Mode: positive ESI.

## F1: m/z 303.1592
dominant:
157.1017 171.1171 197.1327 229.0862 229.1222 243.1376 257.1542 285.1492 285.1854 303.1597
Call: Composition C18H23O4+; not identified further. It comes off at 9.4 min.
Peak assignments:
303.1597 C18H23O4+ precursor
285.1492 C18H21O3+ (loss of H2O)
257.1542 C17H21O2+ (loss of CH2O2)
229.1222 C15H17O2+ (loss of C3H6O2)
229.0862 C14H13O3+ (loss of C4H10O)
197.1327 C15H17+
171.1171 C13H15+

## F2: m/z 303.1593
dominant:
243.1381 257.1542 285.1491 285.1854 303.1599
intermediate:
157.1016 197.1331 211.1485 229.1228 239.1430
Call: Composition C18H23O4+; not identified further. It comes off at 9.3 min.
Peak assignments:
303.1599 C18H23O4+ precursor
285.1491 C18H21O3+ (loss of H2O)
257.1542 C17H21O2+ (loss of CH2O2)
243.1381 C16H19O2+ (loss of C2H4O2)
239.1430 C17H19O+ (loss of CH2O2 + H2O)
229.1228 C15H17O2+ (loss of C3H6O2)
211.1485 C16H19+ (loss of C2H4O4)
197.1331 C15H17+

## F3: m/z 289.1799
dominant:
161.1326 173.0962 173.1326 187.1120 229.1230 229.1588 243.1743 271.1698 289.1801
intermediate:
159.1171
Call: Composition C18H25O3+; not identified further. It comes off at 9.6 min.
Peak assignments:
289.1801 C18H25O3+ precursor
271.1698 C18H23O2+ (loss of H2O)
243.1743 C17H23O+ (loss of CH2O2)
229.1588 C16H21O+ (loss of C2H4O2)
229.1230 C15H17O2+ (loss of C3H8O)
187.1120 C13H15O+
173.1326 C13H17+
161.1326 C12H17+
159.1171 C12H15+

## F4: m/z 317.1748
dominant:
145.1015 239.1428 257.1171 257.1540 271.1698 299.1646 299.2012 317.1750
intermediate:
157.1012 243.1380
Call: Composition C19H25O4+; not identified further. It comes off at 9.5 min.
Peak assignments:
317.1750 C19H25O4+ precursor
299.1646 C19H23O3+ (loss of H2O)
271.1698 C18H23O2+ (loss of CH2O2)
257.1540 C17H21O2+ (loss of C2H4O2)
243.1380 C16H19O2+ (loss of C3H6O2)

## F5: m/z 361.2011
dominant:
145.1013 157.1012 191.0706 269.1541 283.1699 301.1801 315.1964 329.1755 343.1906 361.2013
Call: Composition C21H29O5+; not identified further. It comes off at 9.4 min.
Peak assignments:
361.2013 C21H29O5+ precursor
343.1906 C21H27O4+ (loss of H2O)
329.1755 C20H25O4+ (loss of CH4O)
315.1964 C20H27O3+ (loss of CH2O2)
301.1801 C19H25O3+ (loss of C2H4O2)
283.1699 C19H23O2+ (loss of C2H6O3)
269.1541 C18H21O2+ (loss of C3H8O3)
191.0706 C11H11O3+

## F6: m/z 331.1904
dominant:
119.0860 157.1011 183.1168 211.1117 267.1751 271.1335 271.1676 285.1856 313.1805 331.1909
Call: Composition C20H27O4+; not identified further. It comes off at 9.2 min.
Peak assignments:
331.1909 C20H27O4+ precursor
313.1805 C20H25O3+ (loss of H2O)
285.1856 C19H25O2+ (loss of CH2O2)
271.1335 C17H19O3+ (loss of C3H8O)
267.1751 C19H23O+ (loss of CH2O2 + H2O)
211.1117 C15H15O+
183.1168 C14H15+
119.0860 C9H11+

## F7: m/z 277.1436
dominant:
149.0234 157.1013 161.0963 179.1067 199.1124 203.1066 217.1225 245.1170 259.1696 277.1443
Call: Composition C16H21O4+; not identified further. It comes off at 9.3 min.
Peak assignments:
277.1443 C16H21O4+ precursor
217.1225 C14H17O2+ (loss of C2H4O2)
203.1066 C13H15O2+ (loss of C3H6O2)
199.1124 C14H15O+ (loss of C2H6O3)
179.1067 C11H15O2+ (loss of C5H6O2)
161.0963 C11H13O+
149.0234 C8H5O3+

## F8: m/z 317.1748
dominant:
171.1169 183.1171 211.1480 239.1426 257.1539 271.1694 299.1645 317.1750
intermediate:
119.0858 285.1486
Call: Composition C19H25O4+; not identified further. It comes off at 9.3 min.
Peak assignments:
317.1750 C19H25O4+ precursor
299.1645 C19H23O3+ (loss of H2O)
285.1486 C18H21O3+ (loss of CH4O)
271.1694 C18H23O2+ (loss of CH2O2)
257.1539 C17H21O2+ (loss of C2H4O2)
211.1480 C16H19+
183.1171 C14H15+
171.1169 C13H15+
119.0858 C9H11+

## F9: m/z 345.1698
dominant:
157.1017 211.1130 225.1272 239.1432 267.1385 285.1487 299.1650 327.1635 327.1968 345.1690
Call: Composition C20H25O5+; not identified further. It comes off at 9.2 min.
Peak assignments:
345.1690 C20H25O5+ precursor
299.1650 C19H23O3+ (loss of CH2O2)
285.1487 C18H21O3+ (loss of C2H4O2)
267.1385 C18H19O2+ (loss of C2H6O3)
239.1432 C17H19O+
211.1130 C15H15O+

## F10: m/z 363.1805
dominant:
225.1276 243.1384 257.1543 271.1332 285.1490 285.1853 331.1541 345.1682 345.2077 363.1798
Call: Likely formula C20H26O6 ([M+H]+, ion C20H27O6+). It comes off at 9.2 min.
Peak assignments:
363.1798 C20H27O6+ precursor
331.1541 C19H23O5+ (loss of CH4O)
285.1853 C19H25O2+ (loss of CH2O4)
285.1490 C18H21O3+ (loss of C2H6O3)
271.1332 C17H19O3+ (loss of C3H8O3)
257.1543 C17H21O2+
243.1384 C16H19O2+
225.1276 C16H17O+

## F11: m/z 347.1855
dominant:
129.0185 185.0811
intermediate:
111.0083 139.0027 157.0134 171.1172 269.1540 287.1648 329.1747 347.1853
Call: Composition C20H27O5+; not identified further. It comes off at 9.5 min.
Peak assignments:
347.1853 C20H27O5+ precursor
329.1747 C20H25O4+ (loss of H2O)
287.1648 C18H23O3+ (loss of C2H4O2)
269.1540 C18H21O2+ (loss of C2H6O3)
185.0811 C9H13O4+
171.1172 C13H15+
157.0134 C6H5O5+
129.0185 C5H5O4+
111.0083 C5H3O3+

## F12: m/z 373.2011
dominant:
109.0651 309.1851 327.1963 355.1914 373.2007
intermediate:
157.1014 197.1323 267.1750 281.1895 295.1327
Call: Composition C22H29O5+; not identified further. It comes off at 9.2 min.
Peak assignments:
373.2007 C22H29O5+ precursor
355.1914 C22H27O4+ (loss of H2O)
327.1963 C21H27O3+ (loss of CH2O2)
309.1851 C21H25O2+ (loss of CH2O2 + H2O)
267.1750 C19H23O+
197.1323 C15H17+
109.0651 C7H9O+

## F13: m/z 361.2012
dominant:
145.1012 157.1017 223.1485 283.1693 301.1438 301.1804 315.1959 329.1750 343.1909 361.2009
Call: Composition C21H29O5+; not identified further. It comes off at 9.5 min.
Peak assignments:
361.2009 C21H29O5+ precursor
343.1909 C21H27O4+ (loss of H2O)
329.1750 C20H25O4+ (loss of CH4O)
315.1959 C20H27O3+ (loss of CH2O2)
301.1804 C19H25O3+ (loss of C2H4O2)
301.1438 C18H21O4+ (loss of C3H8O)
283.1693 C19H23O2+ (loss of C2H6O3)
223.1485 C17H19+

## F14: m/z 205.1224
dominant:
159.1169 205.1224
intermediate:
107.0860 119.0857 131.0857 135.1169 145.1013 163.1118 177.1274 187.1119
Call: Composition C13H17O2+; not identified further. It comes off at 9.3 min.
Peak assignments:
205.1224 C13H17O2+ precursor
187.1119 C13H15O+ (loss of H2O)
177.1274 C12H17O+ (loss of CO)
163.1118 C11H15O+ (loss of C2H2O)
159.1169 C12H15+ (loss of CH2O2)
135.1169 C10H15+ (loss of C3H2O2)
131.0857 C10H11+ (loss of C3H6O2)
119.0857 C9H11+ (loss of C4H6O2)
107.0860 C8H11+ (loss of C5H6O2)

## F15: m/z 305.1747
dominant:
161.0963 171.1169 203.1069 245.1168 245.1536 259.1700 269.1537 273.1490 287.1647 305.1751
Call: Composition C18H25O4+; not identified further. It comes off at 9.6 min.
Peak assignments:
305.1751 C18H25O4+ precursor
287.1647 C18H23O3+ (loss of H2O)
273.1490 C17H21O3+ (loss of CH4O)
269.1537 C18H21O2+ (loss of 2 H2O)
259.1700 C17H23O2+ (loss of CH2O2)
245.1536 C16H21O2+ (loss of C2H4O2)
203.1069 C13H15O2+
171.1169 C13H15+
161.0963 C11H13O+

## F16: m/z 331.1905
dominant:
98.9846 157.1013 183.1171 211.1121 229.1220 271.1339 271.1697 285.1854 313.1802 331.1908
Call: Composition C20H27O4+; not identified further. It comes off at 9.4 min.
Peak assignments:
331.1908 C20H27O4+ precursor
313.1802 C20H25O3+ (loss of H2O)
285.1854 C19H25O2+ (loss of CH2O2)
271.1697 C18H23O2+ (loss of C2H4O2)
271.1339 C17H19O3+ (loss of C3H8O)
211.1121 C15H15O+
183.1171 C14H15+

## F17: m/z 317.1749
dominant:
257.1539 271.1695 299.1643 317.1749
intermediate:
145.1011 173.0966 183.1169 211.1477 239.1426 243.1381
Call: Composition C19H25O4+; not identified further. It comes off at 9.2 min.
Peak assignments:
317.1749 C19H25O4+ precursor
299.1643 C19H23O3+ (loss of H2O)
271.1695 C18H23O2+ (loss of CH2O2)
257.1539 C17H21O2+ (loss of C2H4O2)
243.1381 C16H19O2+ (loss of C3H6O2)
183.1169 C14H15+

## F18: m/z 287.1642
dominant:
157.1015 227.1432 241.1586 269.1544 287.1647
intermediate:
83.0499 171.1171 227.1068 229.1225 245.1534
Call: Composition C18H23O3+; not identified further. It comes off at 9.3 min.
Peak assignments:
287.1647 C18H23O3+ precursor
269.1544 C18H21O2+ (loss of H2O)
241.1586 C17H21O+ (loss of CH2O2)
229.1225 C15H17O2+ (loss of C3H6O)
227.1432 C16H19O+ (loss of C2H4O2)
227.1068 C15H15O2+ (loss of C3H8O)
171.1171 C13H15+
83.0499 C5H7O+

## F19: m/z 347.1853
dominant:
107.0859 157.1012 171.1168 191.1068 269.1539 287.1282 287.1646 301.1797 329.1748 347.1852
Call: Composition C20H27O5+; not identified further. It comes off at 9.4 min.
Peak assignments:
347.1852 C20H27O5+ precursor
329.1748 C20H25O4+ (loss of H2O)
287.1646 C18H23O3+ (loss of C2H4O2)
287.1282 C17H19O4+ (loss of C3H8O)
269.1539 C18H21O2+ (loss of C2H6O3)
191.1068 C12H15O2+
171.1168 C13H15+
107.0859 C8H11+

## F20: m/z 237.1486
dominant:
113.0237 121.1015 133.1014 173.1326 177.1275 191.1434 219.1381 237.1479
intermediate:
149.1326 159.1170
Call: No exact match. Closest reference: parthenolide, C=C1C(=O)OC2C1CCC(C)=CCCC1(C)OC21 ([M+H]+ 249.1485), shifted by -12.0000 (-C). (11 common, 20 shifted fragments) Likely C14H20O3, observed as [M+H]+. The link is tentative. It comes off at 9.4 min.
Peak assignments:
237.1479 C14H21O3+ precursor
219.1381 C14H19O2+ (loss of H2O)
191.1434 C13H19O+ (loss of CH2O2)
177.1275 C12H17O+ (loss of C2H4O2)
173.1326 C13H17+ (loss of CH2O2 + H2O)
159.1170 C12H15+ (loss of C2H6O3)
149.1326 C11H17+ (loss of C3H4O3)
133.1014 C10H13+
121.1015 C9H13+

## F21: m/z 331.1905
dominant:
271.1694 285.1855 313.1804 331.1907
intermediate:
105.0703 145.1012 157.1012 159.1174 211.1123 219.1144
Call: Composition C20H27O4+; not identified further. It comes off at 9.6 min.
Peak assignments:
331.1907 C20H27O4+ precursor
313.1804 C20H25O3+ (loss of H2O)
285.1855 C19H25O2+ (loss of CH2O2)
271.1694 C18H23O2+ (loss of C2H4O2)
211.1123 C15H15O+
159.1174 C12H15+
105.0703 C8H9+

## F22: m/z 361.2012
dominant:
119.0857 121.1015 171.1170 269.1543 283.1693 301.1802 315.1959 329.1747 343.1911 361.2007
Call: Composition C21H29O5+; not identified further. It comes off at 9.6 min.
Peak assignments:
361.2007 C21H29O5+ precursor
343.1911 C21H27O4+ (loss of H2O)
329.1747 C20H25O4+ (loss of CH4O)
315.1959 C20H27O3+ (loss of CH2O2)
301.1802 C19H25O3+ (loss of C2H4O2)
283.1693 C19H23O2+ (loss of C2H6O3)
269.1543 C18H21O2+ (loss of C3H8O3)
171.1170 C13H15+
121.1015 C9H13+
119.0857 C9H11+

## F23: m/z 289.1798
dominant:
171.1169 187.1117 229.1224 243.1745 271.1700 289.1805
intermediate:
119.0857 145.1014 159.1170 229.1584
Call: Composition C18H25O3+; not identified further. It comes off at 9.4 min.
Peak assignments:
289.1805 C18H25O3+ precursor
271.1700 C18H23O2+ (loss of H2O)
243.1745 C17H23O+ (loss of CH2O2)
229.1224 C15H17O2+ (loss of C3H8O)
187.1117 C13H15O+
171.1169 C13H15+
159.1170 C12H15+
119.0857 C9H11+

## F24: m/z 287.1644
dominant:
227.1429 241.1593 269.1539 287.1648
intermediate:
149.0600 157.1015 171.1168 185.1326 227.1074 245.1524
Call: Composition C18H23O3+; not identified further. It comes off at 9.2 min.
Peak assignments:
287.1648 C18H23O3+ precursor
269.1539 C18H21O2+ (loss of H2O)
241.1593 C17H21O+ (loss of CH2O2)
227.1429 C16H19O+ (loss of C2H4O2)
227.1074 C15H15O2+ (loss of C3H8O)
185.1326 C14H17+
171.1168 C13H15+
149.0600 C9H9O2+

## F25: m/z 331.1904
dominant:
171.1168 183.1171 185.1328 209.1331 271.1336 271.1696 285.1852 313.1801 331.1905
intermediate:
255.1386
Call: Composition C20H27O4+; not identified further. It comes off at 9.5 min.
Peak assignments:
331.1905 C20H27O4+ precursor
313.1801 C20H25O3+ (loss of H2O)
285.1852 C19H25O2+ (loss of CH2O2)
271.1696 C18H23O2+ (loss of C2H4O2)
271.1336 C17H19O3+ (loss of C3H8O)
255.1386 C17H19O2+ (loss of C3H8O2)
209.1331 C16H17+
185.1328 C14H17+
183.1171 C14H15+
171.1168 C13H15+

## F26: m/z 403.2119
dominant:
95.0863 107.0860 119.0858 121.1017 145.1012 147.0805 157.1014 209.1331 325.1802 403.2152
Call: Composition C23H31O6+; not identified further. It comes off at 9.5 min.
Peak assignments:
403.2152 C23H31O6+ precursor
325.1802 C21H25O3+ (loss of C2H6O3)
209.1331 C16H17+
147.0805 C10H11O+
121.1017 C9H13+
119.0858 C9H11+
107.0860 C8H11+
95.0863 C7H11+

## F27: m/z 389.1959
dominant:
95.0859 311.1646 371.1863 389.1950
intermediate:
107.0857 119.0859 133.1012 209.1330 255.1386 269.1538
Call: Composition C22H29O6+; not identified further. It comes off at 9.2 min.
Peak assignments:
389.1950 C22H29O6+ precursor
371.1863 C22H27O5+ (loss of H2O)
311.1646 C20H23O3+ (loss of C2H6O3)
269.1538 C18H21O2+
255.1386 C17H19O2+
209.1330 C16H17+
133.1012 C10H13+
119.0859 C9H11+
107.0857 C8H11+
95.0859 C7H11+

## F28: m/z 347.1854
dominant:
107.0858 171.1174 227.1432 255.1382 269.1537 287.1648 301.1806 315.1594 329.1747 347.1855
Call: Composition C20H27O5+; not identified further. It comes off at 9.7 min.
Peak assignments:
347.1855 C20H27O5+ precursor
329.1747 C20H25O4+ (loss of H2O)
315.1594 C19H23O4+ (loss of CH4O)
301.1806 C19H25O3+ (loss of CH2O2)
287.1648 C18H23O3+ (loss of C2H4O2)
269.1537 C18H21O2+ (loss of C2H6O3)
255.1382 C17H19O2+ (loss of C3H8O3)
227.1432 C16H19O+
171.1174 C13H15+
107.0858 C8H11+

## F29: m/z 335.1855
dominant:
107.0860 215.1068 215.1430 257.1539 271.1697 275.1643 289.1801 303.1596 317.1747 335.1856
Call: Composition C19H27O5+; not identified further. It comes off at 9.3 min.
Peak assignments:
335.1856 C19H27O5+ precursor
317.1747 C19H25O4+ (loss of H2O)
303.1596 C18H23O4+ (loss of CH4O)
289.1801 C18H25O3+ (loss of CH2O2)
275.1643 C17H23O3+ (loss of C2H4O2)
271.1697 C18H23O2+ (loss of CH2O2 + H2O)
257.1539 C17H21O2+ (loss of C2H6O3)
215.1430 C15H19O+
215.1068 C14H15O2+
107.0860 C8H11+

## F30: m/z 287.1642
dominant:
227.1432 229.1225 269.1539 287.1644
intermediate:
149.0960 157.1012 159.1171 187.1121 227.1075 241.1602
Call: Composition C18H23O3+; not identified further. It comes off at 9.5 min.
Peak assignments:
287.1644 C18H23O3+ precursor
269.1539 C18H21O2+ (loss of H2O)
241.1602 C17H21O+ (loss of CH2O2)
229.1225 C15H17O2+ (loss of C3H6O)
227.1432 C16H19O+ (loss of C2H4O2)
227.1075 C15H15O2+ (loss of C3H8O)
187.1121 C13H15O+
159.1171 C12H15+
149.0960 C10H13O+

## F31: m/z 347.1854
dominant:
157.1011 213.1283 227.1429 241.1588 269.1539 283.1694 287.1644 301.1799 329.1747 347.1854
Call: Composition C20H27O5+; not identified further. It comes off at 9.2 min.
Peak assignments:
347.1854 C20H27O5+ precursor
329.1747 C20H25O4+ (loss of H2O)
301.1799 C19H25O3+ (loss of CH2O2)
287.1644 C18H23O3+ (loss of C2H4O2)
283.1694 C19H23O2+ (loss of CH2O2 + H2O)
269.1539 C18H21O2+ (loss of C2H6O3)
241.1588 C17H21O+
227.1429 C16H19O+
213.1283 C15H17O+

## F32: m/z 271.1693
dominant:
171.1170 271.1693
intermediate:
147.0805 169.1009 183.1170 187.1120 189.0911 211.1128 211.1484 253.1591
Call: Composition C18H23O2+; not identified further. It comes off at 9.6 min.
Peak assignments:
271.1693 C18H23O2+ precursor
253.1591 C18H21O+ (loss of H2O)
211.1484 C16H19+ (loss of C2H4O2)
211.1128 C15H15O+ (loss of C3H8O)
189.0911 C12H13O2+ (loss of C6H10)
187.1120 C13H15O+ (loss of C5H8O)
183.1170 C14H15+ (loss of C4H8O2)
171.1170 C13H15+
169.1009 C13H13+
147.0805 C10H11O+

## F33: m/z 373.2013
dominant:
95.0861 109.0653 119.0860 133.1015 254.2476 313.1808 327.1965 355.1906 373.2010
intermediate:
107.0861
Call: Composition C22H29O5+; not identified further. It comes off at 9.5 min.
Peak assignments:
373.2010 C22H29O5+ precursor
355.1906 C22H27O4+ (loss of H2O)
327.1965 C21H27O3+ (loss of CH2O2)
313.1808 C20H25O3+ (loss of C2H4O2)
133.1015 C10H13+
119.0860 C9H11+
109.0653 C7H9O+
107.0861 C8H11+
95.0861 C7H11+

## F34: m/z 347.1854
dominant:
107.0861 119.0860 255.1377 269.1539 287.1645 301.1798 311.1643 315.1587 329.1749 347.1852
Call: Composition C20H27O5+; not identified further. It comes off at 9.3 min.
Peak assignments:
347.1852 C20H27O5+ precursor
329.1749 C20H25O4+ (loss of H2O)
311.1643 C20H23O3+ (loss of 2 H2O)
301.1798 C19H25O3+ (loss of CH2O2)
287.1645 C18H23O3+ (loss of C2H4O2)
269.1539 C18H21O2+ (loss of C2H6O3)
119.0860 C9H11+
107.0861 C8H11+

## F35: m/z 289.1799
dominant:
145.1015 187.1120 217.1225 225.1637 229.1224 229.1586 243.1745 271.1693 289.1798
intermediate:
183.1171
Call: Composition C18H25O3+; not identified further. It comes off at 9.3 min.
Peak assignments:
289.1798 C18H25O3+ precursor
271.1693 C18H23O2+ (loss of H2O)
243.1745 C17H23O+ (loss of CH2O2)
229.1586 C16H21O+ (loss of C2H4O2)
229.1224 C15H17O2+ (loss of C3H8O)
225.1637 C17H21+ (loss of CH2O2 + H2O)
217.1225 C14H17O2+ (loss of C4H8O)
187.1120 C13H15O+
183.1171 C14H15+

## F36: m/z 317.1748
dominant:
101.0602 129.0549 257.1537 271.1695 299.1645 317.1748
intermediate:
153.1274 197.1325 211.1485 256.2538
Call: Composition C19H25O4+; not identified further. It comes off at 9.4 min.
Peak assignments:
317.1748 C19H25O4+ precursor
299.1645 C19H23O3+ (loss of H2O)
271.1695 C18H23O2+ (loss of CH2O2)
257.1537 C17H21O2+ (loss of C2H4O2)
211.1485 C16H19+
197.1325 C15H17+
153.1274 C10H17O+
129.0549 C6H9O3+
101.0602 C5H9O2+

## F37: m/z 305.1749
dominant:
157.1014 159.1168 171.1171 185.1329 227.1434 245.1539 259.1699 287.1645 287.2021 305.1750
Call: Composition C18H25O4+; not identified further. It comes off at 9.5 min.
Peak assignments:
305.1750 C18H25O4+ precursor
287.1645 C18H23O3+ (loss of H2O)
259.1699 C17H23O2+ (loss of CH2O2)
245.1539 C16H21O2+ (loss of C2H4O2)
227.1434 C16H19O+ (loss of C2H6O3)
185.1329 C14H17+
171.1171 C13H15+
159.1168 C12H15+

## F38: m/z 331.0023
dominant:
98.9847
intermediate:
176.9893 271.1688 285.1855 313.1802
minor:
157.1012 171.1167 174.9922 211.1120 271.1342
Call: Not annotated. It comes off at 9.3 min.

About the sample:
Source given for the study: environmental samples
MS platform: Q Exactive
Preparation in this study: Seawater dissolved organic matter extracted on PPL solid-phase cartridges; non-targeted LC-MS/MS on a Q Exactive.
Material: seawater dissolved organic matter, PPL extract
Extract: PPL solid-phase extraction
Setting: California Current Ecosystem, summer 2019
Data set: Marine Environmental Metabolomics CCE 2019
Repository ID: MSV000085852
